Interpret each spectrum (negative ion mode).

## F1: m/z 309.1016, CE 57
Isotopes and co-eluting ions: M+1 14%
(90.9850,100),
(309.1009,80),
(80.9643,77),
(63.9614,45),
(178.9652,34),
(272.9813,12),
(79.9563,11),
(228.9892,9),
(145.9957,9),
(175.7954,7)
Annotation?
C12H21O7S-; most likely C12H22O7S as [M-H]-. No structure assigned. (p = 0.98). Elutes at 0.8 min.
Candidates for C12H22O7S [M-H]-, with the chance of each: 4-(2-ethylhexoxy)-4-oxo-2-sulfobutanoic acid, CCCCC(CC)COC(=O)CC(C(=O)O)S(=O)(=O)O, p=0.16 | 4-(2-ethylhexoxy)-4-oxo-3-sulfobutanoic acid, CCCCC(CC)COC(=O)C(CC(=O)O)S(=O)(=O)O, p=0.12 | 4-octoxy-4-oxo-3-sulfobutanoic acid, CCCCCCCCOC(=O)C(CC(=O)O)S(=O)(=O)O, p=0.08 | 4-octan-2-yloxy-4-oxo-3-sulfobutanoic acid, CCCCCCC(C)OC(=O)C(CC(=O)O)S(=O)(=O)O, p=0.05 | none of these, p=0.59
Annotated peaks: 309.1009 C12H21O7S- precursor | 178.9652 C4H3O6S- | 90.9850 C2H3O2S- | 80.9643 HO3S-

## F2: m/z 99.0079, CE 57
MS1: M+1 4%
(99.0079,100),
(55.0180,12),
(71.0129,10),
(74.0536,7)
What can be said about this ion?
C4H3O3-; most likely C4H4O3 as [M-H]-. No structure assigned. (p = 0.98). Elutes at 1.0 min.
Candidates for C4H4O3 [M-H]-, with the chance of each: Succinic anhydride, O=C1CCC(=O)O1, p=0.32 | Vinylglyoxylate, C=CC(=O)C(=O)O, p=0.17 | 4-oxobut-2-enoic acid, O=CC=CC(=O)O, p=0.06 | none of these, p=0.45
Annotated peaks: 99.0079 C4H3O3- precursor | 71.0129 C3H3O2- (CO lost) | 55.0180 C3H3O- (CO2 lost)

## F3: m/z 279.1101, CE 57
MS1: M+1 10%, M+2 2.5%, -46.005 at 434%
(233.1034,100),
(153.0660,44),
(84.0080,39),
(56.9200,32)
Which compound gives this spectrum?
Ion formula C12H15N4O4-; adduct and structure open. (p = 0.96). Elutes at 2.2 min.
Annotated peaks: 233.1034 C11H13N4O2- (CH2O2 lost) | 153.0660 C7H9N2O2- | 84.0080 C3H2NO2-

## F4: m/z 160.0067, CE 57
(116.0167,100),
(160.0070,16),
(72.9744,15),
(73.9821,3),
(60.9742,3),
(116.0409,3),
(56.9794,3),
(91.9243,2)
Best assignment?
Ion formula C5H6NO3S-; adduct and structure open. (p = 1.00). Elutes at 2.2 min.
Annotated peaks: 160.0070 C5H6NO3S- precursor | 116.0167 C4H6NOS- (CO2 lost) | 72.9744 C2HOS- (C3H5NO2 lost)

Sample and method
Instrument: Thermo Q Exactive HF hybrid Orbitrap
Preparation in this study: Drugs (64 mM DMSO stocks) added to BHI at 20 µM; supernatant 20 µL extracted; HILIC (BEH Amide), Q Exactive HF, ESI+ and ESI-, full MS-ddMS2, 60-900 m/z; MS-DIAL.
This injection: run type: medium control; dose: 20 µM; material: bacterial growth medium; medium: Brain Heart Infusion; treatment: Nizatidine
Dataset: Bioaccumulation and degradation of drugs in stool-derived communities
